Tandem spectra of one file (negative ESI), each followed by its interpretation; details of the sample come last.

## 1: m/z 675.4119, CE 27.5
strong (>30%): 59.0138 [C2H3O2-] 615.3901 [C36H55O8- (loss of C2H4O2)] 675.4124 [C38H59O10- precursor]
medium (5-30%): 71.0137 [C3H3O2-] 73.0294 [C3H5O2-] 85.0295 [C4H5O2-] 89.0244 [C3H5O3-] 101.0244 [C4H5O3-] 113.0244 [C5H5O3-] 633.4034 [C36H57O9- (loss of C2H2O)]
Annotation: The ion is C38H59O10-. Estimated probability 0.99.

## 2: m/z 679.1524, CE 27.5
strong (>30%): 284.0329 [C15H8O6-•] 635.1626 [C29H31O16- (loss of CO2)]
medium (5-30%): 227.0352 [C13H7O4-] 255.0301 256.0382 285.0403 [C15H9O6-]
Annotation: C30H31O18-; most likely C30H32O18 as [M-H]-. No structure assigned. Likely class: Flavonoids. Estimated probability 0.99.
Structure candidates for C30H32O18 [M-H]-, most likely first: Kaempferol 3-(6G-malonylneohesperidoside), CC1OC(OC2C(Oc3c(-c4ccc(O)cc4)oc4cc(O)cc(O)c4c3=O)OC(COC(=O)CC(=O)O)C(O)C2O)C(O)C(O)C1O (0.44); other (0.56)

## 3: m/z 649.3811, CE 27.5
strong (>30%): 57.0345 [C3H5O-] 59.0138 [C2H3O2-] 99.0452 [C5H7O2-] 101.0244 [C4H5O3-] 505.3391 [C26H49O9-] 649.3820 [C32H57O13- precursor]
medium (5-30%): 71.0137 [C3H3O2-] 125.0244 [C6H5O3-] 487.3289 [C26H47O8-] 547.3497 [C28H51O10-]
Annotation: C32H57O13-; most likely C32H58O13 as [M-H]-. No structure assigned. Likely class: Saccharolipids. Estimated probability 0.97.

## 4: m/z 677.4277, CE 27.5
strong (>30%): 59.0138 [C2H3O2-] 617.4068 [C36H57O8- (loss of C2H4O2)]
medium (5-30%): 71.0137 [C3H3O2-] 89.0245 [C3H5O3-] 101.0245 [C4H5O3-] 677.4288 [C38H61O10- precursor]
weak (<5%): 113.0244 [C5H5O3-]
Annotation: The ion is C38H61O10-. Likely class: Prenol lipids. Estimated probability 0.99.

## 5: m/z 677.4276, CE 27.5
strong (>30%): 59.0138 [C2H3O2-] 617.4058 [C36H57O8- (loss of C2H4O2)]
medium (5-30%): 71.0137 [C3H3O2-] 89.0244 [C3H5O3-] 99.0452 [C5H7O2-] 101.0244 [C4H5O3-] 113.0244 [C5H5O3-] 119.0347 [C4H7O4-] 179.0563 [C6H11O6-] 677.4294 [C38H61O10- precursor]
Annotation: The ion is C38H61O10-. Estimated probability 0.99.

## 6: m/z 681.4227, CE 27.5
strong (>30%): 59.0138 [C2H3O2-] 681.4232 [C37H61O11- precursor]
medium (5-30%): 85.0295 [C4H5O2-] 87.0451 [C4H7O2-] 125.0608 [C7H9O2-] 159.1027 [C8H15O3-] 621.4032 [C35H57O9- (loss of C2H4O2)]
weak (<5%): 71.0138 [C3H3O2-] 71.0502 [C4H7O-] 73.0295 [C3H5O2-]
Annotation: The ion is C37H61O11-. Estimated probability 0.98.

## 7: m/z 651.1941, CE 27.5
strong (>30%): 119.0502 [C8H7O-] 163.0401 [C9H7O3-] 325.0933 [C15H17O8-]
medium (5-30%): 161.0457 [C6H9O5-] 179.0563 [C6H11O6-]
Annotation: The ion is C30H35O16-. Estimated probability 1.00.

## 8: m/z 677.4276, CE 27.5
strong (>30%): 59.0138 [C2H3O2-]
medium (5-30%): 71.0138 [C3H3O2-] 101.0243 [C4H5O3-] 635.4160 [C36H59O9- (loss of C2H2O)] 677.4276 [C38H61O10- precursor]
weak (<5%): 85.0294 [C4H5O2-] 113.0246 [C5H5O3-]
Annotation: C38H61O10-; most likely C38H62O10 as [M-H]-. No structure assigned. Likely class: Prenol lipids. Estimated probability 0.99.

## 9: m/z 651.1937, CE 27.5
strong (>30%): 163.0401 [C9H7O3-] 325.0931 [C15H17O8-]
medium (5-30%): 119.0501 [C8H7O-] 179.0562 [C6H11O6-]
Annotation: The ion is C30H35O16-. Estimated probability 1.00.

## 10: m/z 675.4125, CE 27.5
strong (>30%): 59.0138 [C2H3O2-]
medium (5-30%): 57.0344 [C3H5O-] 99.0452 [C5H7O2-] 675.4092 [C38H59O10- precursor]
weak (<5%): 71.0137 [C3H3O2-] 125.0244 [C6H5O3-]
Annotation: C38H59O10-; most likely C38H60O10 as [M-H]-. No structure assigned. Estimated probability 0.93.

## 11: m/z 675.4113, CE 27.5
strong (>30%): 59.0138 [C2H3O2-] 71.0138 [C3H3O2-] 89.0244 [C3H5O3-] 101.0244 [C4H5O3-] 119.0349 [C4H7O4-] 675.4142 [C38H59O10- precursor]
medium (5-30%): 113.0242 [C5H5O3-] 179.0564 [C6H11O6-] 427.3575 [C29H47O2-] 471.3492 [C30H47O4-]
Annotation: C38H59O10-; most likely C38H60O10 as [M-H]-. No structure assigned. Estimated probability 0.98.

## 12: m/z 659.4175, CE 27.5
strong (>30%): 59.0138 [C2H3O2-]
medium (5-30%): 71.0137 [C3H3O2-] 85.0294 [C4H5O2-] 101.0243 [C4H5O3-] 113.0242 [C5H5O3-] 599.3951 [C36H55O7- (loss of C2H4O2)] 617.4063 [C36H57O8- (loss of C2H2O)] 659.4188 [C38H59O9- precursor]
weak (<5%): 455.3545 [C30H47O3-]
Annotation: The ion is C38H59O9-. Estimated probability 0.98.

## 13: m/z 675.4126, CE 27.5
strong (>30%): 59.0138 [C2H3O2-] 615.3906 [C36H55O8- (loss of C2H4O2)]
medium (5-30%): 71.0137 [C3H3O2-] 99.0450 [C5H7O2-] 101.0243 [C4H5O3-] 597.3784 675.4119 [C38H59O10- precursor]
weak (<5%): 113.0243 [C5H5O3-]
Annotation: The ion is C38H59O10-. Estimated probability 0.99.

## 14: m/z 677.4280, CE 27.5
strong (>30%): 59.0139 [C2H3O2-] 617.4073 [C36H57O8- (loss of C2H4O2)] 677.4282 [C38H61O10- precursor]
medium (5-30%): 71.0138 [C3H3O2-] 89.0245 [C3H5O3-] 101.0245 [C4H5O3-]
weak (<5%): 85.0294 [C4H5O2-] 113.0244 [C5H5O3-] 551.1771
Annotation: The ion is C38H61O10-. Likely class: Prenol lipids. Estimated probability 0.99.

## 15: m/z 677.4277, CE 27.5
strong (>30%): 59.0138 [C2H3O2-] 677.4302 [C38H61O10- precursor]
medium (5-30%): 71.0138 [C3H3O2-] 73.0294 [C3H5O2-] 89.0244 [C3H5O3-] 101.0244 [C4H5O3-] 113.0244 [C5H5O3-] 161.0457 [C6H9O5-] 617.4065 [C36H57O8- (loss of C2H4O2)] 635.4177 [C36H59O9- (loss of C2H2O)]
Annotation: The ion is C38H61O10-. Likely class: Prenol lipids. Estimated probability 1.00.

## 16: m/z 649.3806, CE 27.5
strong (>30%): 57.0345 [C3H5O-] 59.0138 [C2H3O2-] 99.0451 [C5H7O2-] 101.0244 [C4H5O3-] 125.0244 [C6H5O3-] 487.3286 [C26H47O8-] 505.3387 [C26H49O9-] 649.3830 [C32H57O13- precursor]
medium (5-30%): 71.0138 [C3H3O2-] 547.3505 [C28H51O10-]
Annotation: C32H57O13-; most likely C32H58O13 as [M-H]-. No structure assigned. Estimated probability 0.96.

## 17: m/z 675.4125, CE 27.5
strong (>30%): 675.4125 [C38H59O10- precursor]
medium (5-30%): 59.0138 [C2H3O2-] 71.0138 [C3H3O2-] 73.0295 [C3H5O2-] 85.0294 [C4H5O2-] 101.0243 [C4H5O3-] 113.0244 [C5H5O3-] 427.3584 [C29H47O2-] 615.3911 [C36H55O8- (loss of C2H4O2)] 633.4012 [C36H57O9- (loss of C2H2O)]
Annotation: The ion is C38H59O10-. Estimated probability 0.99.

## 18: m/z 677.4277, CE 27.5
strong (>30%): 59.0138 [C2H3O2-] 89.0244 [C3H5O3-] 617.4064 [C36H57O8- (loss of C2H4O2)]
medium (5-30%): 71.0137 [C3H3O2-] 101.0244 [C4H5O3-] 113.0243 [C5H5O3-] 119.0349 [C4H7O4-] 179.0559 [C6H11O6-] 677.4254 [C38H61O10- precursor]
weak (<5%): 634.4057
Annotation: The ion is C38H61O10-. Likely class: Prenol lipids. Estimated probability 0.99.

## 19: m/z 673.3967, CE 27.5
strong (>30%): 59.0138 [C2H3O2-] 613.3752 [C36H53O8- (loss of C2H4O2)]
medium (5-30%): 71.0136 [C3H3O2-] 89.0245 [C3H5O3-] 101.0244 [C4H5O3-] 179.0560 [C6H11O6-] 673.3966 [C38H57O10- precursor]
weak (<5%): 113.0244 [C5H5O3-] 451.3228 [C30H43O3-]
Annotation: The ion is C38H57O10-. Estimated probability 0.99.

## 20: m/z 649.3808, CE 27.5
strong (>30%): 57.0345 [C3H5O-] 59.0138 [C2H3O2-] 99.0451 [C5H7O2-] 101.0243 [C4H5O3-] 125.0243 [C6H5O3-] 505.3386 [C26H49O9-] 649.3826 [C32H57O13- precursor]
medium (5-30%): 71.0137 [C3H3O2-] 487.3279 [C26H47O8-] 547.3498 [C28H51O10-]
Annotation: C32H57O13-; most likely C32H58O13 as [M-H]-. No structure assigned. Likely class: Saccharolipids. Estimated probability 0.97.

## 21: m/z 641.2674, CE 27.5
strong (>30%): 225.1134 [C12H17O4-] 641.2669 [C27H45O17- precursor]
medium (5-30%): 59.0138 [C2H3O2-] 71.0138 [C3H3O2-] 89.0245 [C3H5O3-] 99.0088 [C4H3O3-] 181.1237 [C11H17O2-] 199.1340 [C11H19O3-] 207.1028 [C12H15O3-] 243.1236 [C12H19O5-]
Annotation: C27H45O17-; most likely C27H46O17 as [M-H]-. No structure assigned. Estimated probability 0.97.

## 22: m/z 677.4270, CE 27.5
strong (>30%): 59.0138 [C2H3O2-] 617.4034
medium (5-30%): 71.0138 [C3H3O2-] 89.0242 [C3H5O3-] 101.0241 [C4H5O3-] 113.0246 [C5H5O3-] 119.0350 [C4H7O4-] 179.0552 293.2115
weak (<5%): 677.4277 [C38H61O10- precursor]
Annotation: The ion is C38H61O10-. Likely class: Prenol lipids. Estimated probability 0.99.

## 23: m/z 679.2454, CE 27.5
strong (>30%): 113.0244 [C5H5O3-] 267.0724 [C9H15O9-] 679.2466 [C29H43O18- precursor]
medium (5-30%): 59.0138 [C2H3O2-] 71.0138 [C3H3O2-] 75.0087 [C2H3O3-] 85.0295 [C4H5O2-] 89.0244 [C3H5O3-] 249.0617 [C9H13O8-] 335.1254
Annotation: C29H43O18-; most likely C29H44O18 as [M-H]-. No structure assigned. Estimated probability 0.94.

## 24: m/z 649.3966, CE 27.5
strong (>30%): 59.0138 [C2H3O2-] 71.0138 [C3H3O2-] 89.0244 [C3H5O3-] 101.0244 [C4H5O3-] 649.3960 [C36H57O10- precursor]
medium (5-30%): 85.0294 [C4H5O2-] 99.0451 [C5H7O2-] 113.0245 [C5H5O3-] 119.0350 [C4H7O4-] 179.0562 [C6H11O6-]
Annotation: C36H57O10-; most likely C36H58O10 as [M-H]-. No structure assigned. Estimated probability 0.96.

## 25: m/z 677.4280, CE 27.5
strong (>30%): 59.0138 [C2H3O2-] 617.4067 [C36H57O8- (loss of C2H4O2)] 677.4278 [C38H61O10- precursor]
medium (5-30%): 71.0138 [C3H3O2-] 85.0295 [C4H5O2-] 89.0244 [C3H5O3-] 101.0242 [C4H5O3-] 113.0242 [C5H5O3-] 635.4192 [C36H59O9- (loss of C2H2O)]
weak (<5%): 73.0294 [C3H5O2-]
Annotation: The ion is C38H61O10-. Likely class: Prenol lipids. Estimated probability 0.99.

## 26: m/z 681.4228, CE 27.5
strong (>30%): 59.0138 [C2H3O2-] 681.4235 [C37H61O11- precursor]
medium (5-30%): 71.0138 [C3H3O2-] 85.0294 [C4H5O2-] 87.0451 [C4H7O2-] 115.0765 [C6H11O2-] 159.1028 [C8H15O3-] 621.4013 [C35H57O9- (loss of C2H4O2)]
weak (<5%): 101.0610 [C5H9O2-] 125.0608 [C7H9O2-]
Annotation: The ion is C37H61O11-. Estimated probability 0.98.

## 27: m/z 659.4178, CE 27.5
strong (>30%): 59.0138 [C2H3O2-]
medium (5-30%): 659.4199 [C38H59O9- precursor]
weak (<5%): 71.0138 [C3H3O2-]
Annotation: C38H59O9-; most likely C38H60O9 as [M-H]-. No structure assigned. Likely class: Prenol lipids. Estimated probability 0.92.

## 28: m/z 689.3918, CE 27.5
strong (>30%): 59.0138 [C2H3O2-] 71.0138 [C3H3O2-] 73.0294 [C3H5O2-] 101.0244 [C4H5O3-] 113.0244 [C5H5O3-] 611.3592 [C36H51O8- (loss of C2H6O3)] 629.3711 [C36H53O9- (loss of C2H4O2)] 671.3814 [C38H55O10- (loss of H2O)]
medium (5-30%): 85.0294 [C4H5O2-] 89.0244 [C3H5O3-]
Annotation: The ion is C38H57O11-. Estimated probability 0.99.

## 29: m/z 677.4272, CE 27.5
strong (>30%): 59.0138 [C2H3O2-] 71.0138 [C3H3O2-] 89.0244 [C3H5O3-] 279.2330 [C18H31O2-] 397.1353 617.4066 [C36H57O8- (loss of C2H4O2)]
medium (5-30%): 101.0244 [C4H5O3-] 113.0244 [C5H5O3-] 119.0348 [C4H7O4-] 179.0563 [C6H11O6-]
Annotation: The ion is C38H61O10-. Likely class: Prenol lipids. Estimated probability 0.99.

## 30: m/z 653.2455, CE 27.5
strong (>30%): 59.0138 [C2H3O2-] 183.1389 [C11H19O2-] 653.2487 [C31H41O15- precursor]
medium (5-30%): 57.0345 [C3H5O-] 85.0295 [C4H5O2-] 99.0450 [C5H7O2-] 101.0245 [C4H5O3-] 113.0245 [C5H5O3-] 149.0461 [C5H9O5-] 549.3294
Annotation: C31H41O15-; most likely C31H42O15 as [M-H]-. No structure assigned. Estimated probability 0.93.

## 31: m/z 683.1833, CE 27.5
strong (>30%): 119.0501 [C8H7O-] 163.0401 [C9H7O3-] 195.0511 [C6H11O7-] 341.0879 [C15H17O9-]
medium (5-30%): 85.0293 [C4H5O2-] 129.0193 [C5H5O4-]
weak (<5%): 75.0087 [C2H3O3-] 99.0087 [C4H3O3-] 177.0402 [C6H9O6-]
Annotation: The ion is C30H35O18-. Estimated probability 1.00.

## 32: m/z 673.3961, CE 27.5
strong (>30%): 59.0138 [C2H3O2-] 613.3753 [C36H53O8- (loss of C2H4O2)] 673.3956 [C38H57O10- precursor]
medium (5-30%): 71.0138 [C3H3O2-] 73.0294 [C3H5O2-] 89.0244 [C3H5O3-] 101.0244 [C4H5O3-] 113.0244 [C5H5O3-] 161.0457 [C6H9O5-] 631.3867 [C36H55O9- (loss of C2H2O)]
Annotation: The ion is C38H57O10-. Estimated probability 0.99.

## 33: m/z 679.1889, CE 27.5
strong (>30%): 163.0401 [C9H7O3-] 679.1879 [C31H35O17- precursor]
medium (5-30%): 71.0137 [C3H3O2-] 75.0086 [C2H3O3-] 99.0088 [C4H3O3-] 119.0501 [C8H7O-] 129.0194 [C5H5O4-] 161.0244 [C9H5O3-] 175.0400 [C10H7O3-] 177.0402 [C6H9O6-]
Annotation: C31H35O17-; most likely C31H36O17 as [M-H]-. No structure assigned. Estimated probability 0.98.

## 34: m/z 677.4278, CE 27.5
strong (>30%): 59.0138 [C2H3O2-] 71.0138 [C3H3O2-] 89.0244 [C3H5O3-] 119.0350 [C4H7O4-] 179.0562 [C6H11O6-] 677.4280 [C38H61O10- precursor]
medium (5-30%): 85.0294 [C4H5O2-] 101.0244 [C4H5O3-] 113.0245 [C5H5O3-] 143.0351 [C6H7O4-]
Annotation: The ion is C38H61O10-. Estimated probability 0.99.

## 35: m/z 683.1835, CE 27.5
strong (>30%): 163.0401 [C9H7O3-] 341.0881 [C15H17O9-]
medium (5-30%): 85.0294 [C4H5O2-] 119.0502 [C8H7O-] 177.0406 [C6H9O6-] 195.0513 [C6H11O7-]
Annotation: The ion is C30H35O18-. Estimated probability 1.00.

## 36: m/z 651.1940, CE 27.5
strong (>30%): 163.0401 [C9H7O3-] 325.0933 [C15H17O8-]
medium (5-30%): 119.0502 [C8H7O-] 179.0564 [C6H11O6-]
Annotation: The ion is C30H35O16-. Estimated probability 1.00.

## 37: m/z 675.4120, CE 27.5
strong (>30%): 59.0138 [C2H3O2-] 71.0138 [C3H3O2-] 113.0244 [C5H5O3-] 675.4128 [C38H59O10- precursor]
medium (5-30%): 73.0294 [C3H5O2-] 85.0294 [C4H5O2-] 89.0244 [C3H5O3-] 101.0244 [C4H5O3-] 615.3917 [C36H55O8- (loss of C2H4O2)] 633.4041 [C36H57O9- (loss of C2H2O)]
Annotation: The ion is C38H59O10-. Estimated probability 0.99.

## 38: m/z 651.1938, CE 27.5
strong (>30%): 134.0374 [C8H6O2-•] 193.0506 [C10H9O4-]
medium (5-30%): 117.0346 [C8H5O-] 139.0401 [C7H7O3-] 149.0608 [C9H9O2-] 160.0168 175.0402 [C10H7O3-] 178.0276 651.1926 [C30H35O16- precursor]
Annotation: C30H35O16-; most likely C30H36O16 as [M-H]-. No structure assigned. Estimated probability 0.97.

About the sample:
Species named by the depositors: Astragalus membranaceus
MS platform: Q Exactive
Project: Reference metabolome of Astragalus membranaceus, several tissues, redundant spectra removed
